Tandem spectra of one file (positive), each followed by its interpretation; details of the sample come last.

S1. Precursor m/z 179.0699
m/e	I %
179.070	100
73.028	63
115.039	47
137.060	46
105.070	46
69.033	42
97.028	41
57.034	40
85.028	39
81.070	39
The ion is C10H11O3+. Retention time: 0.1 min.
Annotated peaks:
- m/z 57.034 C3H5O+
- m/z 69.033 C4H5O+
- m/z 73.028 C3H5O2+
- m/z 81.070 C6H9+ loss of C4H2O3
- m/z 85.028 C4H5O2+ loss of C6H6O
- m/z 97.028 C5H5O2+ loss of C5H6O
- m/z 105.070 C8H9+ loss of C2H2O3
- m/z 115.039 C5H7O3+ loss of C5H4
- m/z 137.060 C8H9O2+ loss of C2H2O
- m/z 179.070 C10H11O3+ precursor

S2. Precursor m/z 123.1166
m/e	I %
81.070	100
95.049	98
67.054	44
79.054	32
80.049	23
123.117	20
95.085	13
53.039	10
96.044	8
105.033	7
The ion is C9H15+. Retention time: 0.0 min.
Annotated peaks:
- m/z 53.039 C4H5+ loss of C5H10
- m/z 67.054 C5H7+ loss of C4H8
- m/z 79.054 C6H7+ loss of C3H8
- m/z 81.070 C6H9+ loss of C3H6
- m/z 95.085 C7H11+ loss of C2H4
- m/z 123.117 C9H15+ precursor

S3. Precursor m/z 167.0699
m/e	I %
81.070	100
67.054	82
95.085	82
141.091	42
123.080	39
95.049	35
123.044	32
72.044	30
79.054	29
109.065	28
The ion is C9H11O3+. Retention time: 0.1 min.
Annotated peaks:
- m/z 67.054 C5H7+
- m/z 79.054 C6H7+ loss of C3H4O3
- m/z 81.070 C6H9+ loss of C3H2O3
- m/z 95.049 C6H7O+ loss of C3H4O2
- m/z 95.085 C7H11+ loss of C2O3
- m/z 109.065 C7H9O+ loss of C2H2O2
- m/z 123.044 C7H7O2+ loss of C2H4O
- m/z 123.080 C8H11O+ loss of CO2

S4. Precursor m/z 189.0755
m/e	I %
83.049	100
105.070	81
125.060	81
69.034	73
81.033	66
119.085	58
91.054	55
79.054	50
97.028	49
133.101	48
The ion is C8H13O5+. Retention time: 0.1 min.
Annotated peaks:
- m/z 69.034 C4H5O+
- m/z 79.054 C6H7+
- m/z 81.033 C5H5O+
- m/z 83.049 C5H7O+
- m/z 91.054 C7H7+ loss of CH6O5
- m/z 97.028 C5H5O2+ loss of C3H8O3
- m/z 125.060 C7H9O2+ loss of CH2O2 + H2O

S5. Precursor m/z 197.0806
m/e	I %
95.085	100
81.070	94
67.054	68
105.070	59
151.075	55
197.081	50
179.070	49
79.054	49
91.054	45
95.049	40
The ion is C10H13O4+. Retention time: 0.1 min.
Annotated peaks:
- m/z 67.054 C5H7+
- m/z 79.054 C6H7+
- m/z 81.070 C6H9+
- m/z 91.054 C7H7+
- m/z 95.049 C6H7O+
- m/z 95.085 C7H11+
- m/z 105.070 C8H9+ loss of C2H4O4
- m/z 151.075 C9H11O2+ loss of CH2O2
- m/z 179.070 C10H11O3+ loss of H2O
- m/z 197.081 C10H13O4+ precursor

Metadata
Source: Mus musculus
Mass spectrometer: Q Exactive
Run details: material: stomach tissue; method: C8 reverse phase, positive ESI, Q Exactive Plus, ddMS2
Study: Mice GIMap Stomach Positive
